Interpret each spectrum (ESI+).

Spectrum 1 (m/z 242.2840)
**Tall [over 20%]** 100.112 [C6H14N+ (loss of C10H22)] 142.159 [C9H20N+ (loss of C7H16)] 143.159 184.205 [C12H26N+ (loss of C4H10)] 186.221 [C12H28N+ (loss of C4H8)] 242.283 [C16H36N+ (precursor)]
**Medium [5 to 20%]** 87.047 97.103 128.144 [C8H18N+ (loss of C8H18)] 130.159 [C8H20N+ (loss of C8H16)] 132.950 140.146 185.211 187.224
Assignment: Best structure, with high confidence: Tetrabutylammonium, CCCC[N+](CCCC)(CCCC)CCCC (C16H36N, [M]+). Class: Organonitrogen compounds. Eluted at 5.1 min.
Chance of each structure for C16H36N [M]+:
  Tetrabutylammonium, CCCC[N+](CCCC)(CCCC)CCCC 92%
  something else 8%

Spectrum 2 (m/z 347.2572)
**Tall [over 20%]** 93.069 [C7H9+] 105.071 [C8H9+] 107.085 [C8H11+] 121.101 [C9H13+] 133.101 [C10H13+] 135.116 [C10H15+] 145.099 161.131 [C12H17+ (loss of C10H18O3)] 173.134 175.149 [C13H19+ (loss of C9H16O3)] 187.151 255.210 [C19H27+ (loss of C3H8O3)] 283.245 329.246 [C22H33O2+ (loss of H2O)]
Assignment: Ion formula C22H35O3+; adduct and structure open. Class: Steroids and steroid derivatives. Eluted at 5.1 min.
Chance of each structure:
  CC1C(=O)OC2CC3C4CCC5CC(O)CCC5(C)C4CCC3(C)C21 as [M+H]+ 13%
  Dinordeoxycholic acid, CC(C(=O)O)C1CCC2C3CCC4CC(O)CCC4(C)C3CC(O)C12C as [M+H-H2O]+ 6%
  Bis-nor-chenodeoxycholic-acid, CC(C(=O)O)C1CCC2C3C(O)CC4CC(O)CCC4(C)C3CCC12C as [M+H-H2O]+ 4%
  something else 77%

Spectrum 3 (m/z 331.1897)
**Tall [over 20%]** 131.085 [C10H11+] 145.065 [C10H9O+ (loss of C10H18O3)] 159.081 [C11H11O+ (loss of C9H16O3)] 203.106 [C13H15O2+ (loss of C7H12O2)] 211.113 [C15H15O+ (loss of C5H12O3)] 239.142 [C17H19O+ (loss of C3H8O3)] 267.173 [C19H23O+ (loss of CH2O2 + H2O)] 285.148 [C18H21O3+ (loss of C2H6O)] 313.179 [C20H25O3+ (loss of H2O)]
**Medium [5 to 20%]** 133.063 [C9H9O+ (loss of C11H18O3)] 160.084 173.096 [C12H13O+ (loss of C8H14O3)] 204.110 314.180
Assignment: Ion formula C20H27O4+; adduct and structure open. Class: Prenol lipids. Eluted at 5.1 min.

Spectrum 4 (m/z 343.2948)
**Tall [over 20%]** 240.232 [C15H30NO+ (loss of C4H9NO2)] 241.237
**Medium [5 to 20%]** 80.946 95.085 [C7H11+] 97.101 [C7H13+] 109.066 109.099 111.079 [C7H11O+] 119.087 130.073 174.071 183.176 189.053 266.990
Assignment: Ion formula C19H39N2O3+; adduct and structure open. Class: Carboxylic acids and derivatives. Eluted at 5.4 min.

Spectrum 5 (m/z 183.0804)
**Tall [over 20%]** 105.034 [C7H5O+ (loss of C6H6)]
**Medium [5 to 20%]** 77.037 [C6H5+ (loss of C7H6O)] 84.959 97.969 99.998 101.951 105.051 106.035 116.974 138.032 148.973 154.076 165.064 170.916
Assignment: Ion C13H11O+, likely [M+H]+ of C13H10O; structure open. Eluted at 5.9 min.
Chance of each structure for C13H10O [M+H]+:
  Benzophenone, O=C(c1ccccc1)c1ccccc1 38%
  Atractylodin, CC=CC#CC#CC=Cc1ccco1 7%
  2-(3-phenylpropa-1,2-dienyl)furan, C(=Cc1ccccc1)=Cc1ccco1 4%
  something else 51%

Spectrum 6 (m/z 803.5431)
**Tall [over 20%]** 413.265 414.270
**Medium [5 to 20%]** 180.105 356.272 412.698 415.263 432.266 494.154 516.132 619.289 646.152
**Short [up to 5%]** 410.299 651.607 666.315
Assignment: Ion formula C48H76NaO8+; adduct and structure open. Class: Steroids and steroid derivatives. Eluted at 6.3 min.

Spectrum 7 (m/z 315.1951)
**Tall [over 20%]** 187.112 [C13H15O+ (loss of C7H12O2)]
**Medium [5 to 20%]** 117.069 [C9H9+ (loss of C11H18O3)] 145.065 [C10H9O+ (loss of C10H18O2)] 147.079 [C10H11O+ (loss of C10H16O2)] 157.062 171.080 [C12H11O+ (loss of C8H16O2)] 181.105 185.129 188.116 199.111 [C14H15O+ (loss of C6H12O2)] 209.131 [C16H17+ (loss of C4H10O3)] 213.128 [C15H17O+ (loss of C5H10O2)] 227.140 315.193 [C20H27O3+ (precursor)]
Assignment: C20H26O3, [M+H]+: 1,4a-dimethyl-9-oxo-7-propan-2-yl-3,4,10,10a-tetrahydro-2H-phenanthrene-1-carboxylic acid or an isomer (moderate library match). CC(C)c1ccc2c(c1)C(=O)CC1C(C)(C(=O)O)CCCC21C. Class: Lipids and lipid-like molecules > Prenol lipids. Eluted at 6.6 min.

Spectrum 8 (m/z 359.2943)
**Tall [over 20%]** 93.072 95.085 [C7H11+] 107.085 [C8H11+] 109.102 121.101 [C9H13+] 135.117 [C10H15+] 147.118 [C11H15+] 149.133 [C11H17+] 163.112 [C11H15O+ (loss of C13H24O)] 163.150 177.128 [C12H17O+ (loss of C12H22O)] 195.136 [C12H19O2+ (loss of C12H20)] 249.183 [C16H25O2+ (loss of C8H14)] 359.294 [C24H39O2+ (precursor)]
Assignment: Ion formula C24H39O2+; adduct and structure open. Class: Steroids and steroid derivatives. Eluted at 7.2 min.

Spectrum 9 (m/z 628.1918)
**Tall [over 20%]** 223.064 225.042 266.996 [C7H7O11+] 281.049 [C9H13O10+] 285.007 [C7H9O12+] 286.007 299.059 [C9H15O11+] 300.060 355.070 [C8H19O15+] 356.072 357.066 [C11H17O13+] 359.029
**Medium [5 to 20%]** 207.033 360.029
Assignment: Level 4: C27H34NO16+. Eluted at 9.4 min.

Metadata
Organisms in the study include: Homo sapiens, Rattus norvegicus
Instrument: maXis
Preparation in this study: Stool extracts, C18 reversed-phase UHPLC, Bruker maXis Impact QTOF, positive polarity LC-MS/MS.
Sample metadata: method: C18 RP-UHPLC, positive mode, Bruker maXis Impact; material: stool
Study: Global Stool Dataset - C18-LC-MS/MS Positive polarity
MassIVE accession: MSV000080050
